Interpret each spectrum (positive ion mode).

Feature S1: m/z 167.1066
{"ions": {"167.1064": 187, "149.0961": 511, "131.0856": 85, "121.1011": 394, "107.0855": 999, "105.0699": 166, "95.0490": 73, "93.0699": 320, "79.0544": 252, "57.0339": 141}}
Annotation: Peaks explained: 149.0961 C10H13O+, 121.1011 C9H13+, 107.0855 C8H11+, 105.0699 C8H9+, 93.0699 C7H9+, 79.0544 C6H7+. Ion formula C10H15O2+; adduct and structure open. Retention time: 2.5 min.

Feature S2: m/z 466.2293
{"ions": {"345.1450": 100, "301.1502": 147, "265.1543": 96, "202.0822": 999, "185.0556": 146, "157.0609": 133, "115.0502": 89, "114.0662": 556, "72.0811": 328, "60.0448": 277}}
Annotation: Fragments: 202.0822 C7H12N3O4+, 114.0662 C4H8N3O+, 72.0811 C4H10N+. C21H32N5O7+; most likely C21H31N5O7 as [M+H]+. No structure assigned. Class: Polypeptides. Retention time: 2.5 min.
Ranked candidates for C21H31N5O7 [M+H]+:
  CC(C)C(NC(=O)C(CC(N)=O)NC(=O)C(N)CO)C(=O)NC(Cc1ccccc1)C(=O)O (in silico), p=0.22
  not listed, p=0.78

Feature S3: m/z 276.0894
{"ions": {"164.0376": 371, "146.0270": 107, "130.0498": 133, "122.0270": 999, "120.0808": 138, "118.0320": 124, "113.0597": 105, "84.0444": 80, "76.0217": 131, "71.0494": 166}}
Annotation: Fragments: 164.0376 C5H10NO3S+, 122.0270 C3H8NO2S+. C11H18NO5S+; most likely C11H17NO5S as [M+H]+. No structure assigned. Class: Carboxylic acids and derivatives. Retention time: 2.6 min.
Ranked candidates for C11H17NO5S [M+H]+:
  CC=CC(CC(=O)O)SCC(NC(C)=O)C(=O)O (in silico), p=0.17
  6-[(2S)-2-acetamido-2-carboxyethyl]sulfanylhex-3-enoic acid, CC(=O)NC(CSCCC=CCC(=O)O)C(=O)O, p=0.05
  not listed, p=0.78

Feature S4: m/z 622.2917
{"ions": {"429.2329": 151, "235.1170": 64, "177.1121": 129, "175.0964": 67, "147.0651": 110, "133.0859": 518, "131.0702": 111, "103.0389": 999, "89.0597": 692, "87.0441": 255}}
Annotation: Main product ions: 103.0389 C4H7O3+, 89.0597 C4H9O2+. C24H48NO17+; most likely C24H44O17 as [M+NH4]+. No structure assigned. Class: Organooxygen compounds. Retention time: 2.5 min.
Ranked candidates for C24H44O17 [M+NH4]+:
  O=C(COCCOCCOCCOCCOCCOCCOCCOCCO)OC1OC(C(=O)O)C(O)C(O)C1O (in silico), p=0.14
  not listed, p=0.86

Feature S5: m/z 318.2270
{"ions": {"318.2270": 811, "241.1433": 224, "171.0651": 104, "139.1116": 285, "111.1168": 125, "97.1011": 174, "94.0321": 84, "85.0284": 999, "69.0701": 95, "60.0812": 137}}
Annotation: Fragments are those of a acylcarnitine. Mass fits CAR 9:0;O, C16H31NO5, as [M+H]+. Retention time: 2.5 min.

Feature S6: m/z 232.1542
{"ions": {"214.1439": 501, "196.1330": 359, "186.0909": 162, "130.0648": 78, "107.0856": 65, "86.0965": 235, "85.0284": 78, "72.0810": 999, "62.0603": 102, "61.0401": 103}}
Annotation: Assigned ions: 214.1439 C11H20NO3+, 196.1330 C11H18NO2+, 72.0810 C4H10N+. Ion formula C11H22NO4+; adduct and structure open. Retention time: 2.6 min.

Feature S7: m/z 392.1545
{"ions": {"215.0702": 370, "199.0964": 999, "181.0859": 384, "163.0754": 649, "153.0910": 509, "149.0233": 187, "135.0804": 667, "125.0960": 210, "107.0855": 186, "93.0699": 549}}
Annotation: Assigned ions: 199.0964 C10H15O4+, 135.0804 C9H11O+. C16H26NO10+; most likely C16H22O10 as [M+NH4]+. No structure assigned. Retention time: 2.6 min.

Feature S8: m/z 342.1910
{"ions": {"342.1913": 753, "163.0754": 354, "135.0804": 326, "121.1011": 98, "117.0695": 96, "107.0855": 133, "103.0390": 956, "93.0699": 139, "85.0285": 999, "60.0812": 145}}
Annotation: Peaks explained: 163.0754 C10H11O2+, 135.0804 C9H11O+, 103.0390 C4H7O3+, 93.0699 C7H9+, 85.0285 C4H5O2+, 60.0812 C3H10N+. [M+H]+ of CAR 10:3;O2, C17H27NO6 (rule-based lipid annotation). Retention time: 2.7 min.

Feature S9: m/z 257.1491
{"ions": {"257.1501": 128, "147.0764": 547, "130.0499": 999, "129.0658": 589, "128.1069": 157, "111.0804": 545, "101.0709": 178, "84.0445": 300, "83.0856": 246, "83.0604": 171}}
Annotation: C12H21N2O4+; most likely C12H20N2O4 as [M+H]+. No structure assigned. Class: Carboxylic acids and derivatives. Retention time: 2.5 min.
Ranked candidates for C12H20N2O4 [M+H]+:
  N(2)-[(2E)-3-methylhex-2-enoyl]-glutamine, CCCC(C)=CC(=O)NC(CCC(N)=O)C(=O)O, p=0.17
  5-amino-2-(hept-2-enoylamino)-5-oxopentanoic acid, CCCCC=CC(=O)NC(CCC(N)=O)C(=O)O (in silico), p=0.06
  not listed, p=0.77

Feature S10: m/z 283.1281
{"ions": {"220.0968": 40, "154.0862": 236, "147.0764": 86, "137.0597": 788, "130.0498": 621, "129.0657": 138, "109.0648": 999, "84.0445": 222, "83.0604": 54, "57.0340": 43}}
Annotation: Fragments: 137.0597 C8H9O2+, 109.0648 C7H9O+. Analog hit: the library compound | CC=CC=CC(=O)NC(CCC(N)=O)C(=O)O | [M+H]+ | delta +42.0106 | +C2H2O. Formula C13H18N2O5, [M+H]+. Treat the relationship as a lead only. Retention time: 2.6 min.

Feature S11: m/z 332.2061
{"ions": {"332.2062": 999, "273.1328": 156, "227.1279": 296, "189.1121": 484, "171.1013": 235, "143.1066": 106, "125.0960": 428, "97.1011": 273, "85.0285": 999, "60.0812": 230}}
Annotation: Fragments: 189.1121 C9H17O4+, 85.0285 C4H5O2+. [M+H]+ of CAR 9:1;O2, C16H29NO6 (rule-based lipid annotation). Retention time: 2.7 min.

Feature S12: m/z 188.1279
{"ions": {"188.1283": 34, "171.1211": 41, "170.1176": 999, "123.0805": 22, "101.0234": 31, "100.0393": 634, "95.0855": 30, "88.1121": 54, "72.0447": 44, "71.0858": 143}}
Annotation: Peaks explained: 170.1176 C9H16NO2+, 100.0393 C4H6NO2+, 88.1121 C5H14N+, 71.0858 C5H11+. C9H18NO3+; most likely C9H17NO3 as [M+H]+. No structure assigned. Class: Fatty Acyls. Retention time: 2.6 min.
Ranked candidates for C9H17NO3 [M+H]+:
  4-oxo-4-(pentylamino)butanoic acid, CCCCCNC(=O)CCC(=O)O, p=0.41
  not listed, p=0.59

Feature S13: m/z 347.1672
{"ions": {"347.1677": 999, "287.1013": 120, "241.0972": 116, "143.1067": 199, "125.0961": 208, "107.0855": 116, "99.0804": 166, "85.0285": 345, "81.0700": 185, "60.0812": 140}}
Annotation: C14H28NaO8+; most likely C14H28O8 as [M+Na]+. No structure assigned. Another ion of the same compound would help confirm this. Retention time: 2.5 min.

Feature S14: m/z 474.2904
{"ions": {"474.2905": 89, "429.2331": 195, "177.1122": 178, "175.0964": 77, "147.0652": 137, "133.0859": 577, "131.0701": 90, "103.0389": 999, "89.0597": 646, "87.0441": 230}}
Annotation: C20H44NO11+; most likely C20H40O11 as [M+NH4]+. No structure assigned. Retention time: 2.6 min.
Ranked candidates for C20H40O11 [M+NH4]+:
  CCOC(=O)COCCOCCOCCOCCOCCOCCOCCOCCO (in silico), p=0.19
  not listed, p=0.81

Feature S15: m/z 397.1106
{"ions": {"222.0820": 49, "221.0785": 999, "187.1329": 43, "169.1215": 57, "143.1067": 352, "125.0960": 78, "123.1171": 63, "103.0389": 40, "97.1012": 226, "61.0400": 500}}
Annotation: Main product ions: 221.0785 C10H14NaO4+, 169.1215 C10H17O2+, 143.1067 C8H15O2+, 125.0960 C8H13O+, 123.1171 C9H15+, 97.1012 C7H13+. C16H22NaO10+; most likely C16H22O10 as [M+Na]+. No structure assigned. Retention time: 2.7 min.

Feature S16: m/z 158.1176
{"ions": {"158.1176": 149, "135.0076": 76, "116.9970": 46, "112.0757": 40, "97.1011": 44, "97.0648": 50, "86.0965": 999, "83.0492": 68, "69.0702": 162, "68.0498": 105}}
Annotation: Assigned ions: 86.0965 C5H12N+, 69.0702 C5H9+, 68.0498 C4H6N+. Ion formula C8H16NO2+; adduct and structure open. Retention time: 2.5 min.

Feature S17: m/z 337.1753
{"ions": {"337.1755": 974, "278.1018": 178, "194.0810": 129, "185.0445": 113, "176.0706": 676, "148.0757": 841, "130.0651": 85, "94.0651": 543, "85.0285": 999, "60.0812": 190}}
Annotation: Peaks explained: 176.0706 C10H10NO2+, 148.0757 C9H10NO+, 94.0651 C6H8N+, 85.0285 C4H5O2+. C17H25N2O5+; most likely C17H24N2O5 as [M+H]+. No structure assigned. Retention time: 2.6 min.
Ranked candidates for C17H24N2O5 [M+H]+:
  C[N+](C)(C)CC(CC(=O)[O-])OC(=O)CCC(=O)Nc1ccccc1 (in silico), p=0.22
  not listed, p=0.78

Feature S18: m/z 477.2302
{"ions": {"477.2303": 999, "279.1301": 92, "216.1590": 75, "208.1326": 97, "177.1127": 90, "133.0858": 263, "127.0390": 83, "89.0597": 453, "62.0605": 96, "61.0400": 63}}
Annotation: C20H38NaO11+; most likely C20H38O11 as [M+Na]+. No structure assigned. Another ion of the same compound would help confirm this. Retention time: 2.6 min.

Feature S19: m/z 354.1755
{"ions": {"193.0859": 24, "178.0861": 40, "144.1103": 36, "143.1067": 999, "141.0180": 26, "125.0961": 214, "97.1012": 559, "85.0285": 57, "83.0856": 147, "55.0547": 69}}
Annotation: Assigned ions: 143.1067 C8H15O2+, 125.0961 C8H13O+, 97.1012 C7H13+, 85.0285 C4H5O2+, 83.0856 C6H11+, 55.0547 C4H7+. C14H28NO9+; most likely C14H24O9 as [M+NH4]+. No structure assigned. Retention time: 2.6 min.

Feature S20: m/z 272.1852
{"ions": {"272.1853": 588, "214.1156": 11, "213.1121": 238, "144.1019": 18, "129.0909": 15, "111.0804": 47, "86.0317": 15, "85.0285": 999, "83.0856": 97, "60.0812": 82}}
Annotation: Main product ions: 213.1121 C11H17O4+, 85.0285 C4H5O2+. CAR 7:1, C14H25NO4, [M+H]+; acylcarnitine by its class-specific fragments. Double-bond position and branching are not determined. Retention time: 2.7 min.

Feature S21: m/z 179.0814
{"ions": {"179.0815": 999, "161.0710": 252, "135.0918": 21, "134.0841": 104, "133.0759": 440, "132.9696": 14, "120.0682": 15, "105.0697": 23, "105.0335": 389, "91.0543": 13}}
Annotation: Assigned ions: 161.0710 C9H9N2O+, 135.0918 C8H11N2+, 133.0759 C8H9N2+, 105.0697 C8H9+, 105.0335 C7H5O+. Ion formula C9H11N2O2+; adduct and structure open. Retention time: 2.5 min.

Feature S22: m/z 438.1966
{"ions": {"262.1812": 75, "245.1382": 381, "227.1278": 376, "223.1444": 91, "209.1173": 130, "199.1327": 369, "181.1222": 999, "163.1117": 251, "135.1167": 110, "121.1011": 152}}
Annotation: Peaks explained: 245.1382 C12H21O5+, 227.1278 C12H19O4+, 199.1327 C11H19O3+, 181.1222 C11H17O2+, 163.1117 C11H15O+, 121.1011 C9H13+. C18H32NO11+; most likely C18H28O11 as [M+NH4]+. No structure assigned. Retention time: 2.6 min.

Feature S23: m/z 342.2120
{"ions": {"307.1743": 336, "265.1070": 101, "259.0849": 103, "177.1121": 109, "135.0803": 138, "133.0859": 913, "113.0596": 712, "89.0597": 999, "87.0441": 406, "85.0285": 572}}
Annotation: Fragment formulas: 133.0859 C6H13O3+, 113.0596 C6H9O2+, 89.0597 C4H9O2+. C14H32NO8+; most likely C14H28O8 as [M+NH4]+. No structure assigned. Class: Organooxygen compounds. Retention time: 2.5 min.

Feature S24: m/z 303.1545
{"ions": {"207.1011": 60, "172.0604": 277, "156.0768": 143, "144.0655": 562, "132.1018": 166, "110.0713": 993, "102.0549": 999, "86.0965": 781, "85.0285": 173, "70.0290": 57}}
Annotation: Main product ions: 144.0655 C6H10NO3+, 102.0549 C4H8NO2+, 86.0965 C5H12N+. C13H23N2O6+; most likely C13H22N2O6 as [M+H]+. No structure assigned. Retention time: 2.7 min.

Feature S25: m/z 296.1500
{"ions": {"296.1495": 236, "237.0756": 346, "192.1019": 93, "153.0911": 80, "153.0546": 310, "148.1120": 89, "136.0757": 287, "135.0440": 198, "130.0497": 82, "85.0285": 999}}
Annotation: Main product ions: 237.0756 C12H13O5+, 153.0546 C8H9O3+, 85.0285 C4H5O2+. Ion formula C15H22NO5+; adduct and structure open. Retention time: 2.5 min.

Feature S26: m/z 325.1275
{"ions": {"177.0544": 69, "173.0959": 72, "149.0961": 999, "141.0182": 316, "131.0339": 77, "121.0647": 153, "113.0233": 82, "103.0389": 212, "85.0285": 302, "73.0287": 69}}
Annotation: Fragments: 149.0961 C10H13O+, 141.0182 C6H5O4+, 85.0285 C4H5O2+. Ion formula C16H21O7+; adduct and structure open. Class: Organooxygen compounds. Retention time: 2.6 min.

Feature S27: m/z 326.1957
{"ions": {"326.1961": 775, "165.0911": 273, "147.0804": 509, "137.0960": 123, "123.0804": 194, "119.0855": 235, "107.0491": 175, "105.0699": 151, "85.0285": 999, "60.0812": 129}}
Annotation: Peaks explained: 165.0911 C10H13O2+, 147.0804 C10H11O+, 85.0285 C4H5O2+. acylcarnitine; CAR 10:3;O; C17H27NO5; [M+H]+. Retention time: 2.5 min.

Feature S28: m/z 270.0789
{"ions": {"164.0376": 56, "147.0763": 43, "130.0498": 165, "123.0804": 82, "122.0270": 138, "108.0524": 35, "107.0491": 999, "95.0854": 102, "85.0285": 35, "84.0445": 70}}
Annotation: Fragments: 130.0498 C5H8NO3+, 123.0804 C8H11O+, 122.0270 C3H8NO2S+, 107.0491 C7H7O+, 95.0854 C7H11+, 84.0445 C4H6NO+. C12H16NO4S+; most likely C12H15NO4S as [M+H]+. No structure assigned. Class: Carboxylic acids and derivatives. Retention time: 2.6 min.

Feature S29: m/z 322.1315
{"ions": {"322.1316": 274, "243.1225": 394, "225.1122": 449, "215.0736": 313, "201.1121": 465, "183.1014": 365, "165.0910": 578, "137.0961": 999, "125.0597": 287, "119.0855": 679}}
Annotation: Fragments: 137.0961 C9H13O+, 119.0855 C9H11+. C13H24NO6S+; most likely C13H23NO6S as [M+H]+. No structure assigned. Retention time: 2.6 min.
Ranked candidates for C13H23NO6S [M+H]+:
  NC(CSC(CCCCCCC(=O)O)CC(=O)O)C(=O)O (in silico), p=0.11
  not listed, p=0.89

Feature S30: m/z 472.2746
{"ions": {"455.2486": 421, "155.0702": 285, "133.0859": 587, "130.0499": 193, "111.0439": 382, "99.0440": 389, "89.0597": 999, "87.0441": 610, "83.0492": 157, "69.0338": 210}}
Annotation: Main product ions: 133.0859 C6H13O3+, 89.0597 C4H9O2+, 87.0441 C4H7O2+. C20H42NO11+; most likely C20H38O11 as [M+NH4]+. No structure assigned. Retention time: 2.6 min.
Ranked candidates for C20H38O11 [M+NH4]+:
  OCCOCCOCCOCCOC1COC2C(OCCOCCOCCO)COC12 (in silico), p=0.12
  OCCOCCOCCOCCOC=COC=COCCOCCOCCOCCO (in silico), p=0.03
  not listed, p=0.85

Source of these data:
Sample origin: Homo sapiens
MS platform: Q Exactive
Preparation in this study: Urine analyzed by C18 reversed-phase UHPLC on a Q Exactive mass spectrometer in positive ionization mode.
Material: urine
Method: C18 RP-UHPLC positive mode, Q Exactive
Clinical group: healthy
Project: SEED Grants - - Urine
Keywords: GNPS, Urine, SEED Grants, Metabolomics
